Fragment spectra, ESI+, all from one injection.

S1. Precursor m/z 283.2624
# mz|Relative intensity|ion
265.2517|100.0|C18H33O+ (loss of H2O)
247.2408|91.7|C18H31+ (loss of 2 H2O)
85.1007|39.7|C6H13+
83.0848|38.6|C6H11+
135.1157|36.7|C10H15+
163.1467|33.9|
97.1003|33.8|C7H13+
153.1264|33.7|C10H17O+
139.1105|33.0|C9H15O+
266.2531|28.5|
125.0951|27.6|C8H13O+
121.1003|27.1|C9H13+
167.1431|27.1|C11H19O+
149.1310|26.4|
Composition C18H35O2+; not identified further. Eluted at 386 s.

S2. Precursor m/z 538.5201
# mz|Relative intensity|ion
520.5087|100.0|C34H66NO2+ (loss of H2O)
264.2694|97.6|C18H34N+
521.5161|42.5|
265.2684|23.4|
282.2786|17.9|C18H36NO+
252.2670|13.8|C17H34N+
522.5098|8.6|
502.4937|7.9|
283.2775|5.2|
491.4991|4.8|
109.0982|4.6|
538.5201|4.6|precursor
236.2451|4.4|
503.5026|3.3|
Fragments are those of a ceramide. Mass fits Cer 18:1;O2/16:0, C34H67NO3, as [M+H]+. Eluted at 593 s.

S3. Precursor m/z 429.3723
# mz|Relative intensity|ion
429.3727|100.0|precursor
165.0898|50.2|C10H13O2+
427.3009|10.5|
177.0893|7.7|
164.0829|7.5|C10H12O2+•
166.0932|7.4|
163.1101|4.2|
219.1323|4.1|
205.1248|4.1|
175.1122|3.2|C12H15O+
427.3996|3.0|
289.2152|2.8|C19H29O2+
411.3737|2.7|
191.1034|2.3|
Composition C29H49O2+; not identified further. Eluted at 581 s.

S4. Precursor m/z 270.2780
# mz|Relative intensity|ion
270.2797|100.0|precursor
84.0806|16.5|C5H10N+
97.0990|5.7|
88.0753|4.7|C4H10NO+
230.1344|4.7|
83.0837|4.6|
112.1123|4.2|C7H14N+
85.0962|4.1|
Composition C17H36NO+; not identified further. Eluted at 491 s.
Structure candidates for C17H35NO [M+H]+, most likely first: Capsi-amide, CC(=O)NCCCCCCCCCCCCC(C)C (0.26) | not listed (0.74)

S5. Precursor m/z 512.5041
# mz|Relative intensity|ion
494.4940|100.0|C32H64NO2+ (loss of H2O)
512.5023|94.3|
495.4985|35.1|
242.2497|21.3|
492.4752|20.6|
270.2798|20.4|C17H36NO+
252.2626|18.7|
496.5075|9.9|
271.2832|9.3|
264.2658|9.0|
476.4754|7.7|
236.2354|7.3|C16H30N+
253.2724|6.6|
208.2033|6.5|
C32H66NO3+; most likely C32H65NO3 as [M+H]+. No structure assigned. Eluted at 561 s.

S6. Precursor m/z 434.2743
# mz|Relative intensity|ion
177.1637|100.0|C13H21+
357.2247|68.5|C19H33O6+ (loss of C2H7NO2)
297.2045|61.5|C17H29O4+
135.1163|34.4|C10H15+
121.0998|24.8|
237.1884|23.8|
199.1743|19.7|
95.0862|16.9|C7H11+
122.1046|10.6|
358.2237|9.5|C18H32NO6+ (loss of C3H8O2)
109.1002|9.3|C8H13+
298.2032|9.3|
217.1924|9.0|
81.0707|8.8|C6H9+
C21H40NO8+; most likely C21H36O8 as [M+NH4]+. No structure assigned. Eluted at 343 s.
Structure candidates for C21H36O8 [M+NH4]+, most likely first: [7-acetyloxy-4,4-bis(3-acetyloxypropyl)heptyl] acetate, CC(=O)OCCCC(CCCOC(C)=O)(CCCOC(C)=O)CCCOC(C)=O (0.07) | [(2S,3S,4R)-2,3,4-triacetyloxytridecyl] acetate, CCCCCCCCCC(OC(C)=O)C(OC(C)=O)C(COC(C)=O)OC(C)=O (0.05) | not listed (0.88)

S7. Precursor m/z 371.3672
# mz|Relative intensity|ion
371.3661|100.0|precursor
149.1316|40.5|C11H17+
95.0845|39.8|C7H11+
135.1169|33.3|C10H15+
109.0998|27.2|
151.1480|19.5|C11H19+
163.1467|19.5|
205.1946|17.4|C15H25+
83.0855|17.2|C6H11+
81.0707|16.2|C6H9+
165.1640|15.8|C12H21+
369.3501|14.3|
137.1317|13.7|C10H17+
217.1956|13.6|C16H25+
Composition C27H47+; not identified further. Likely class: Steroids and steroid derivatives. Eluted at 576 s.

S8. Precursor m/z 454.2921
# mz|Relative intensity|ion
313.2746|100.0|C19H37O3+
454.2926|69.5|precursor
436.2775|24.6|
452.2399|23.4|
451.2238|17.9|
282.2793|17.3|C18H36NO+
314.2759|17.0|
393.2381|14.7|C19H38O6P+ (loss of C2H7NO)
89.0603|13.1|C4H9O2+
437.2857|13.1|
201.1283|11.2|
279.1188|10.3|
327.2703|10.3|
421.2808|9.9|
Lipid: LPE 16:0 (C21H44NO7P, [M+H]+). Eluted at 348 s.

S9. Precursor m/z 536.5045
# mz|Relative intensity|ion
282.2791|100.0|C18H36NO+
536.4977|48.4|precursor
264.2670|35.0|C18H34N+
101.0679|15.6|
284.2066|15.0|
518.4974|12.2|
256.2761|10.9|
299.0605|10.9|
105.0822|10.0|
283.2912|10.0|
169.1236|9.1|
133.0863|8.8|
198.9090|8.8|
344.2025|8.8|
[M+H]+ of Cer 18:1;O2/16:1, C34H65NO3 (rule-based lipid annotation). Eluted at 571 s.

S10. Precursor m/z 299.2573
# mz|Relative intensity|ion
299.2573|100.0|precursor
141.1270|38.7|C9H17O+
281.2465|31.2|C18H33O2+ (loss of H2O)
263.2352|21.6|C18H31O+ (loss of 2 H2O)
253.2511|20.5|C17H33O+ (loss of CH2O2)
97.1004|18.1|C7H13+
245.2258|17.8|C18H29+ (loss of 3 H2O)
83.0849|15.0|C6H11+
111.1158|11.2|C8H15+
81.0693|10.3|C6H9+
123.1148|9.2|
95.0859|8.3|C7H11+
282.2493|8.3|
109.1010|8.2|C8H13+
Composition C18H35O3+; not identified further. Eluted at 397 s.

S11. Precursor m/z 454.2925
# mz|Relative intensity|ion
313.2721|100.0|C19H37O3+
454.2974|93.0|
339.1432|32.8|
314.2798|29.1|
436.2775|26.6|
393.2398|24.2|C19H38O6P+ (loss of C2H7NO)
283.2809|19.7|
282.2782|18.7|C18H36NO+
185.0303|14.6|
257.2469|13.5|C16H33O2+
452.2293|13.5|
437.2713|11.3|
451.2290|10.9|
217.0745|10.0|
Level 3: LPE 16:0 | C21H44NO7P | [M+H]+. Eluted at 347 s.

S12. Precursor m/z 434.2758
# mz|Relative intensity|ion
177.1633|100.0|C13H21+
357.2258|46.1|C19H33O6+ (loss of C2H7NO2)
121.1008|44.0|C9H13+
297.2069|39.3|C17H29O4+
95.0854|28.2|C7H11+
358.2291|20.3|
237.1870|19.6|
217.1946|18.2|C16H25+
149.1328|12.3|C11H17+
135.1192|11.1|
107.0841|10.9|
93.0714|8.5|
370.1562|7.7|
81.0704|7.4|C6H9+
C21H40NO8+; most likely C21H36O8 as [M+NH4]+. No structure assigned. Eluted at 344 s.
Structure candidates for C21H36O8 [M+NH4]+, most likely first: [7-acetyloxy-4,4-bis(3-acetyloxypropyl)heptyl] acetate, CC(=O)OCCCC(CCCOC(C)=O)(CCCOC(C)=O)CCCOC(C)=O (0.07) | [(2S,3S,4R)-2,3,4-triacetyloxytridecyl] acetate, CCCCCCCCCC(OC(C)=O)C(OC(C)=O)C(COC(C)=O)OC(C)=O (0.05) | not listed (0.88)

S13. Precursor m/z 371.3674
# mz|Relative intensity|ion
371.3668|100.0|precursor
135.1161|91.3|C10H15+
369.3490|70.2|
109.1002|47.5|C8H13+
149.1327|45.9|C11H17+
81.0695|36.6|C6H9+
123.1156|30.0|C9H15+
95.0839|27.4|
83.0855|27.2|C6H11+
111.1176|27.0|C8H15+
163.1473|27.0|C12H19+
121.1007|25.8|C9H13+
147.1169|25.5|C11H15+
107.0866|20.8|
Composition C27H47+; not identified further. Eluted at 575 s.

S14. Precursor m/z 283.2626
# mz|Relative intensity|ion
265.2518|100.0|C18H33O+ (loss of H2O)
247.2407|79.2|C18H31+ (loss of 2 H2O)
149.1311|37.4|
85.1006|32.2|C6H13+
139.1108|30.9|C9H15O+
83.0849|30.2|C6H11+
135.1160|28.9|C10H15+
181.1578|26.3|C12H21O+
121.1009|25.7|C9H13+
125.0956|23.8|C8H13O+
95.0844|22.4|C7H11+
163.1476|22.3|
167.1427|21.8|C11H19O+
266.2558|21.6|
Composition C18H35O2+; not identified further. Eluted at 387 s.

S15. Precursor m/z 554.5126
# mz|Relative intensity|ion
536.5028|100.0|C34H66NO3+ (loss of H2O)
264.2688|84.5|C18H34N+
537.5070|49.5|
518.4938|45.6|C34H64NO2+ (loss of 2 H2O)
265.2696|24.5|
538.5161|21.6|
252.2700|17.3|
506.4953|12.7|C33H64NO2+ (loss of CH4O2)
312.2472|11.8|
124.0828|8.9|
519.5050|8.7|
227.2025|8.3|
283.2798|8.3|
507.4995|7.5|
C34H68NO4+; most likely C34H67NO4 as [M+H]+. No structure assigned. Eluted at 571 s.

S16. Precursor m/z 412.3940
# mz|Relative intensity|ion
371.3668|100.0|C27H47+ (loss of C2H3N)
95.0855|33.5|C7H11+
123.1147|32.7|
149.1325|29.9|C11H17+
372.3733|25.7|C27H48+•
135.1172|19.7|C10H15+
83.0850|18.9|C6H11+
261.2589|18.1|
179.1770|17.1|
81.0684|16.5|
163.1463|14.9|
177.1633|13.7|C13H21+
203.1795|13.7|C15H23+
245.2229|13.1|
Composition C29H50N+; not identified further. Likely class: Steroids and steroid derivatives. Eluted at 577 s.

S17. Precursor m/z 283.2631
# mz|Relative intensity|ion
265.2518|100.0|C18H33O+ (loss of H2O)
247.2409|72.7|C18H31+ (loss of 2 H2O)
97.1010|66.9|C7H13+
135.1173|53.8|C10H15+
83.0849|50.4|C6H11+
149.1331|46.0|C11H17+
95.0855|44.5|C7H11+
85.1008|42.7|C6H13+
163.1468|40.8|
109.0999|40.4|C8H13+
153.1259|35.2|
167.1430|34.1|C11H19O+
121.0997|32.5|
181.1555|31.1|
Composition C18H35O2+; not identified further. Eluted at 385 s.

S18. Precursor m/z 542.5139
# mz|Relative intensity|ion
542.5147|100.0|precursor
524.5029|92.2|C33H66NO3+ (loss of H2O)
270.2792|45.5|C17H36NO+
525.5071|30.5|
252.2687|28.4|C17H34N+
272.2578|15.9|C16H34NO2+
240.2652|9.4|
506.4964|8.1|
271.2799|6.9|
253.2724|6.3|
526.5092|5.6|
109.1011|4.2|C8H13+
241.2686|3.9|
507.4939|3.2|
C33H68NO4+; most likely C33H67NO4 as [M+H]+. No structure assigned. Eluted at 564 s.

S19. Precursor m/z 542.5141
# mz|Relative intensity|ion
524.5035|100.0|C33H66NO3+ (loss of H2O)
542.5103|96.4|precursor
270.2780|49.3|C17H36NO+
252.2670|45.7|C17H34N+
525.5062|32.8|
272.2555|23.2|
240.2672|19.7|C16H34N+
506.4974|13.4|
253.2652|8.0|
255.2521|7.5|
271.2871|6.9|
83.0854|6.6|C6H11+
539.5142|5.9|
526.5176|5.8|
C33H68NO4+; most likely C33H67NO4 as [M+H]+. No structure assigned. Eluted at 562 s.

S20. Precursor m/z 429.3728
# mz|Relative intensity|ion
429.3716|100.0|precursor
165.0901|43.2|C10H13O2+
427.3123|8.8|
191.1066|8.6|C12H15O2+
149.0931|6.1|
167.0658|5.3|
175.0730|4.6|
163.1093|4.3|
173.1312|4.3|C13H17+
205.1215|4.1|C13H17O2+
81.0705|4.1|C6H9+
427.3834|4.1|
192.1114|3.6|
179.1035|3.4|
Composition C29H49O2+; not identified further. Eluted at 549 s.

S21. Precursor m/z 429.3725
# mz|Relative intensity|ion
429.3716|100.0|precursor
165.0900|36.5|C10H13O2+
205.1230|6.4|C13H17O2+
427.2989|5.9|
191.1059|5.4|C12H15O2+
166.0935|4.9|
177.0901|4.7|C11H13O2+
201.1283|3.4|C14H17O+
219.1341|3.4|
175.1075|3.1|
163.1110|3.0|C11H15O+
159.1171|2.9|C12H15+
303.2310|2.8|C20H31O2+
427.3707|2.4|
Composition C29H49O2+; not identified further. Eluted at 546 s.

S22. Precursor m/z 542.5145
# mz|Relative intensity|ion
524.5041|100.0|C33H66NO3+ (loss of H2O)
542.5146|88.0|precursor
525.5078|44.8|
252.2670|38.7|C17H34N+
270.2789|36.6|C17H36NO+
240.2682|9.6|C16H34N+
506.4859|7.2|
272.2538|6.5|
526.5086|5.4|
253.2706|4.9|
271.2729|4.1|
81.0678|3.3|
273.2602|3.3|
95.0862|3.1|
C33H68NO4+; most likely C33H67NO4 as [M+H]+. No structure assigned. Eluted at 563 s.

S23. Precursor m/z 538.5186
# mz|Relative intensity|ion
264.2679|100.0|C18H34N+
520.5089|82.1|C34H66NO2+ (loss of H2O)
282.2794|35.5|C18H36NO+
521.5128|32.3|
265.2725|26.7|
252.2622|16.1|
522.5082|8.2|
503.4987|7.7|
236.2377|6.9|C16H30N+
538.5201|6.5|precursor
502.4939|5.5|C34H64NO+ (loss of 2 H2O)
283.2754|5.1|
87.0423|3.4|
520.4531|3.3|
ceramide; Cer 18:1;O2/16:0; C34H67NO3; [M+H]+. Eluted at 593 s.

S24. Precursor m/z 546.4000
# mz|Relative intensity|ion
546.3973|100.0|precursor
529.3711|53.4|C29H53O8+ (loss of NH3)
133.0850|36.2|
291.2292|29.5|
177.1109|23.5|
89.0593|23.0|
247.2047|19.4|C17H27O+
85.0999|17.8|C6H13+
530.3740|17.7|
121.0663|16.6|
87.0445|14.5|C4H7O2+
292.2373|12.8|C19H32O2+•
231.2122|12.8|
471.2979|12.7|
C29H56NO8+; most likely C29H52O8 as [M+NH4]+. No structure assigned. Eluted at 384 s.
Structure candidates for C29H52O8 [M+NH4]+, most likely first: CCCCCCCCCc1ccc(OCCOCCOCCOCCOCCOCCOCCO)cc1 (0.42) | CCCCCCC(C)(C)c1ccc(OCCOCCOCCOCCOCCOCCOCCO)cc1 (0.22) | CCCCCCCCCc1ccccc1OCCOCCOCCOCCOCCOCCOCCO (0.04) | not listed (0.32)

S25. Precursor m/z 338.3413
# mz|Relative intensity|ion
338.3419|100.0|precursor
321.3150|12.5|C22H41O+ (loss of NH3)
83.0850|6.5|C6H11+
303.3026|6.5|C22H39+ (loss of H2O + NH3)
149.1335|5.4|
95.0857|4.9|C7H11+
322.3162|4.3|
97.1008|3.7|C7H13+
85.1015|3.7|C6H13+
184.1666|3.6|
111.0785|3.5|
100.0767|3.5|
240.2341|3.4|
121.1001|3.3|C9H13+
C22H44NO+; most likely C22H43NO as [M+H]+. No structure assigned. Likely class: Fatty Acyls. Eluted at 500 s.

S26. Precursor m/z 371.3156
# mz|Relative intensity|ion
129.0538|100.0|C6H9O3+
147.0643|19.6|C6H11O4+
101.0585|12.7|C5H9O2+
241.1786|12.0|C14H25O3+
111.0423|10.0|
148.0676|6.9|
259.1877|6.4|
130.0581|4.2|
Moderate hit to Di(2-ethylhexyl) adipate, CCCCC(CC)COC(=O)CCCCC(=O)OCC(CC)CCCC; C22H42O4 as [M+H]+. The formula is firmer than the structure. Eluted at 500 s.

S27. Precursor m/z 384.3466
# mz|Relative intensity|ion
338.3389|100.0|C22H44NO+ (loss of CH2O2)
339.3439|32.4|
384.3486|16.3|precursor
109.1001|13.5|C8H13+
152.0638|11.8|
83.0855|11.3|C6H11+
247.2265|9.6|C14H31O3+
96.0890|9.3|
97.1001|8.7|C7H13+
111.1076|8.7|
151.1452|8.7|
157.1195|8.7|
140.1116|7.9|
139.1100|7.6|
Composition C23H46NO3+; not identified further. Eluted at 461 s.
Structure candidates for C23H45NO3 [M+H]+, most likely first: 2-amino-8-oxotricosanoic acid, CCCCCCCCCCCCCCCC(=O)CCCCCC(N)C(=O)O (0.10) | not listed (0.90)

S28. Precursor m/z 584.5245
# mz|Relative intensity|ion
524.5042|100.0|C33H66NO3+ (loss of C2H4O2)
566.5178|35.6|
584.5282|29.9|precursor
270.2776|25.7|C17H36NO+
525.5070|20.8|
252.2664|19.7|C17H34N+
567.5170|12.3|
272.2594|7.9|C16H34NO2+
507.4919|7.3|
582.3578|6.3|
254.2471|5.1|C16H32NO+
271.2850|5.0|
581.2624|4.9|
240.2698|4.4|
C35H70NO5+; most likely C35H69NO5 as [M+H]+. No structure assigned. Eluted at 589 s.

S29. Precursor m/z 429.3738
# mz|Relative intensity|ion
429.3744|100.0|precursor
165.0914|33.3|C10H13O2+
427.3010|30.2|
163.1122|11.1|C11H15O+
191.1080|5.8|
233.1526|5.7|C15H21O2+
177.0879|5.5|
177.1277|3.9|C12H17O+
219.1358|3.5|
113.1395|3.3|
189.1287|3.2|
411.3702|3.0|
247.1726|2.9|
176.9541|2.8|
Composition C29H49O2+; not identified further. Eluted at 580 s.

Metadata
Source: Homo sapiens
Acquired on: maXis
Preparation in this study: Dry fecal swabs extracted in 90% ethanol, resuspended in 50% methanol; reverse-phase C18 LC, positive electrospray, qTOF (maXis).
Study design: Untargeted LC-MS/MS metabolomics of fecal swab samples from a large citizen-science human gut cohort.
Material: feces
Extract: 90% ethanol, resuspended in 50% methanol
Clinical group: healthy
Project: AmericanGut3K dataset
